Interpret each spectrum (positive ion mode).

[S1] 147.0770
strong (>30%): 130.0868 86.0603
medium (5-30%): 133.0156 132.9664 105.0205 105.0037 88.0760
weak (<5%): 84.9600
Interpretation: Ion C5H11N2O3+, likely [M+H]+ of C5H10N2O3; structure open. Estimated probability 0.95. It comes off at 3.3 min.
Peak formulas, by exact mass: 88.0760 C4H10NO+ loss of CHNO2; 86.0603 C4H8NO+ loss of CH3NO2

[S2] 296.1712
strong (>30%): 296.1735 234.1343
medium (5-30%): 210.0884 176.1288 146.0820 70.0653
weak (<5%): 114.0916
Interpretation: Ion C12H26NO7+, likely [M+H]+ of C12H25NO7; structure open. Estimated probability 0.96. It comes off at 4.2 min.
Candidates for C12H25NO7 [M+H]+, with the chance of each: O=C(O)COCCN(CCOCCO)CCOCCO (in silico), p=17%; not listed, p=83%
Peak formulas, by exact mass: 296.1735 C12H26NO7+ precursor; 234.1343 C10H20NO5+ loss of C2H6O2; 210.0884 C11H14O4+•; 176.1288 C8H18NO3+; 146.0820 C6H12NO3+; 114.0916 C6H12NO+; 70.0653 C4H8N+

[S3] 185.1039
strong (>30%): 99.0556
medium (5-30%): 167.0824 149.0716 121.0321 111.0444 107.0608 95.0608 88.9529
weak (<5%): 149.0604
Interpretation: Composition C7H13N4O2+; not identified further. Estimated probability 0.91. It comes off at 4.9 min.
Peak formulas, by exact mass: 107.0608 C6H7N2+ loss of CH6N2O2; 99.0556 C4H7N2O+ loss of C3H6N2O; 95.0608 C5H7N2+ loss of C2H6N2O2

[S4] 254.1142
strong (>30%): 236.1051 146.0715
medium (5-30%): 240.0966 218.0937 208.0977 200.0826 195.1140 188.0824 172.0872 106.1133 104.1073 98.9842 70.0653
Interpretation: Ion C11H16N3O4+, likely [M+H]+ of C11H15N3O4; structure open. Estimated probability 0.92. It comes off at 5.2 min.
Peak formulas, by exact mass: 218.0937 C11H12N3O2+ loss of 2 H2O; 200.0826 C11H10N3O+ loss of 3 H2O; 195.1140 C10H15N2O2+ loss of CHNO2; 188.0824 C10H10N3O+ loss of CH6O3; 172.0872 C10H10N3+ loss of CH6O4; 146.0715 C8H8N3+; 70.0653 C4H8N+

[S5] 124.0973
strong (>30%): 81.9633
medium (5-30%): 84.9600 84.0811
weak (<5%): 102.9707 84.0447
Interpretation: No confident match or formula. It comes off at 5.3 min.

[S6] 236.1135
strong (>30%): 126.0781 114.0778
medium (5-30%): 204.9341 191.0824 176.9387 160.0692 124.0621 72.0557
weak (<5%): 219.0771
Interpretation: No confident match or formula. It comes off at 5.6 min.

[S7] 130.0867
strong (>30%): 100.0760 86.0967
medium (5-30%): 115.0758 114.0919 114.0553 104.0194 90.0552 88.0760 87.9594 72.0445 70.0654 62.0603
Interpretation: Ion C6H12NO2+, likely [M+H]+ of C6H11NO2; structure open. Estimated probability 0.92. It comes off at 6.2 min.
Peak formulas, by exact mass: 114.0553 C5H8NO2+ loss of CH4; 100.0760 C5H10NO+ loss of CH2O; 90.0552 C3H8NO2+ loss of C3H4; 88.0760 C4H10NO+ loss of C2H2O; 86.0967 C5H12N+ loss of CO2; 72.0445 C3H6NO+ loss of C3H6O; 70.0654 C4H8N+ loss of C2H4O2; 62.0603 C2H8NO+ loss of C4H4O

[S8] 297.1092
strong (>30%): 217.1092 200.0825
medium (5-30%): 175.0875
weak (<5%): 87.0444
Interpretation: Unassigned. It comes off at 6.3 min.

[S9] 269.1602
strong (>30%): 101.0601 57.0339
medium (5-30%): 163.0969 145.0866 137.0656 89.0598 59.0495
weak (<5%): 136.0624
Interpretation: Ion C11H25O7+, likely [M+H]+ of C11H24O7; structure open. Estimated probability 0.99. It comes off at 7.3 min.
Candidates for C11H24O7 [M+H]+, with the chance of each: 1,3-bis[2-(2-hydroxyethoxy)ethoxy]propan-2-ol, OCCOCCOCC(O)COCCOCCO, p=21%; 2-[2-[2,3-bis(2-hydroxyethoxy)propoxy]ethoxy]ethanol, OCCOCCOCC(COCCO)OCCO, p=9%; 2-[2-[1,3-bis(2-hydroxyethoxy)propan-2-yloxy]ethoxy]ethanol, OCCOCCOC(COCCO)COCCO, p=7%; OCCOCCOCC(CO)OCCOCCO (in silico), p=3%; not listed, p=60%
Peak formulas, by exact mass: 163.0969 C7H15O4+; 145.0866 C7H13O3+; 101.0601 C5H9O2+; 89.0598 C4H9O2+; 59.0495 C3H7O+; 57.0339 C3H5O+

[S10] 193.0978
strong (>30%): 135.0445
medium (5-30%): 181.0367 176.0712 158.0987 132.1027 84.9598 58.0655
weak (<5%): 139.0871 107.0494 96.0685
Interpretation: Composition C10H13N2O2+; not identified further. Estimated probability 0.95. It comes off at 7.4 min.
Peak formulas, by exact mass: 176.0712 C10H10NO2+ loss of NH3; 139.0871 C7H11N2O+ loss of C3H2O; 135.0445 C8H7O2+ loss of C2H6N2; 107.0494 C7H7O+ loss of C3H6N2O; 58.0655 C3H8N+

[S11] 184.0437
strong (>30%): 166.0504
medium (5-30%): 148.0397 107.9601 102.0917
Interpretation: Not annotated. It comes off at 8.0 min.

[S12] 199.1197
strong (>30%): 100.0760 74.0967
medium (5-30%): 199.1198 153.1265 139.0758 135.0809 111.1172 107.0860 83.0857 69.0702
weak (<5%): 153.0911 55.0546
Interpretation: Ion C8H15N4O2+, likely [M+H]+ of C8H14N4O2; structure open. Estimated probability 0.91. It comes off at 8.2 min.
Peak formulas, by exact mass: 199.1198 C8H15N4O2+ precursor; 100.0760 C5H10NO+ loss of C3H5N3O; 83.0857 C6H11+; 74.0967 C4H12N+; 69.0702 C5H9+; 55.0546 C4H7+

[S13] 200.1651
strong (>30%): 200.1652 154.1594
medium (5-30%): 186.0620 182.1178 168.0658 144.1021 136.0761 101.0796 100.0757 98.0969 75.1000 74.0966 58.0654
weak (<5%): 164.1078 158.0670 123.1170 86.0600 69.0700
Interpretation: Ion C11H22NO2+, likely [M+H]+ of C11H21NO2; structure open. Likely class: Carboxylic acids and derivatives. Estimated probability 0.96. It comes off at 8.4 min.
Peak formulas, by exact mass: 200.1652 C11H22NO2+ precursor; 154.1594 C10H20N+ loss of CH2O2; 144.1021 C7H14NO2+ loss of C4H8; 123.1170 C9H15+ loss of C2H7NO2; 100.0757 C5H10NO+; 98.0969 C6H12N+; 86.0600 C4H8NO+; 74.0966 C4H12N+; 69.0700 C5H9+; 58.0654 C3H8N+

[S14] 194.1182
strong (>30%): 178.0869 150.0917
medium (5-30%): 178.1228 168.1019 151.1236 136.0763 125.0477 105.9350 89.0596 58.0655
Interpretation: Ion C11H16NO2+, likely [M+H]+ of C11H15NO2; structure open. Estimated probability 0.99. It comes off at 8.8 min.
Peak formulas, by exact mass: 178.0869 C10H12NO2+ loss of CH4; 168.1019 C9H14NO2+ loss of C2H2; 150.0917 C9H12NO+ loss of C2H4O; 136.0763 C8H10NO+ loss of C3H6O; 125.0477 C6H7NO2+•; 58.0655 C3H8N+

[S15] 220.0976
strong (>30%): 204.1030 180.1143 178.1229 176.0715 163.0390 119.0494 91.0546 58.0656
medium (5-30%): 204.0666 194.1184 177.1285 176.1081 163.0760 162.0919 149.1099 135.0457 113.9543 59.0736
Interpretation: Composition C12H14NO3+; not identified further. Estimated probability 0.98. It comes off at 9.0 min.
Peak formulas, by exact mass: 204.0666 C11H10NO3+ loss of CH4; 176.1081 C11H14NO+ loss of CO2; 176.0715 C10H10NO2+ loss of C2H4O; 163.0760 C10H11O2+ loss of C2H3NO; 163.0390 C9H7O3+ loss of C3H7N; 162.0919 C10H12NO+ loss of C2H2O2; 119.0494 C8H7O+; 91.0546 C7H7+; 58.0656 C3H8N+

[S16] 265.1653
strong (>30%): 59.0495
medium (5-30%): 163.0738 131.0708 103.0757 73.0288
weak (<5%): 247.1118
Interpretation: Ion C12H25O6+, likely [M+H]+ of C12H24O6; structure open. Estimated probability 0.95. It comes off at 9.3 min.
Peak formulas, by exact mass: 131.0708 C6H11O3+; 103.0757 C5H11O2+; 73.0288 C3H5O2+; 59.0495 C3H7O+

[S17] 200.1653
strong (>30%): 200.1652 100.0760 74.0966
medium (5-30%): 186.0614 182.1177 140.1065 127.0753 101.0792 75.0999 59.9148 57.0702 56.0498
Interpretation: Composition C11H22NO2+; not identified further. Estimated probability 0.94. It comes off at 9.3 min.
Peak formulas, by exact mass: 200.1652 C11H22NO2+ precursor; 140.1065 C8H14NO+ loss of C3H8O; 127.0753 C7H11O2+ loss of C4H11N; 100.0760 C5H10NO+; 74.0966 C4H12N+; 57.0702 C4H9+; 56.0498 C3H6N+

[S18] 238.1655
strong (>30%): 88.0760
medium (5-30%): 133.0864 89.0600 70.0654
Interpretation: Composition C10H24NO5+; not identified further. Estimated probability 1.00. It comes off at 9.3 min.
Peak formulas, by exact mass: 133.0864 C6H13O3+; 89.0600 C4H9O2+; 88.0760 C4H10NO+; 70.0654 C4H8N+

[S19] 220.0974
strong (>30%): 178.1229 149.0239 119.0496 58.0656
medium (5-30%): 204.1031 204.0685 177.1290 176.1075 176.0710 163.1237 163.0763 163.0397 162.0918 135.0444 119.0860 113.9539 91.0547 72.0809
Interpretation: Composition C12H14NO3+; not identified further. Estimated probability 0.98. It comes off at 9.5 min.
Peak formulas, by exact mass: 176.1075 C11H14NO+ loss of CO2; 176.0710 C10H10NO2+ loss of C2H4O; 163.0763 C10H11O2+ loss of C2H3NO; 163.0397 C9H7O3+ loss of C3H7N; 162.0918 C10H12NO+ loss of C2H2O2; 149.0239 C8H5O3+ loss of C4H9N; 135.0444 C8H7O2+ loss of C4H7NO; 119.0860 C9H11+; 119.0496 C8H7O+; 91.0547 C7H7+; 72.0809 C4H10N+; 58.0656 C3H8N+

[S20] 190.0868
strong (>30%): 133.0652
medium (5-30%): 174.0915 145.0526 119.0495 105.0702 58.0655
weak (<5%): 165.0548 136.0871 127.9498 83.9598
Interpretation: Composition C11H12NO2+; not identified further. Estimated probability 0.98. It comes off at 10.2 min.
Peak formulas, by exact mass: 145.0526 C9H7NO+•; 133.0652 C9H9O+ loss of C2H3NO; 119.0495 C8H7O+ loss of C3H5NO; 105.0702 C8H9+ loss of C3H3NO2; 58.0655 C3H8N+

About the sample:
MS platform: Q Exactive
Preparation in this study: Wastewater effluent samples, LC-HRMS/MS on Q Exactive, positive ionisation mode.
Sample: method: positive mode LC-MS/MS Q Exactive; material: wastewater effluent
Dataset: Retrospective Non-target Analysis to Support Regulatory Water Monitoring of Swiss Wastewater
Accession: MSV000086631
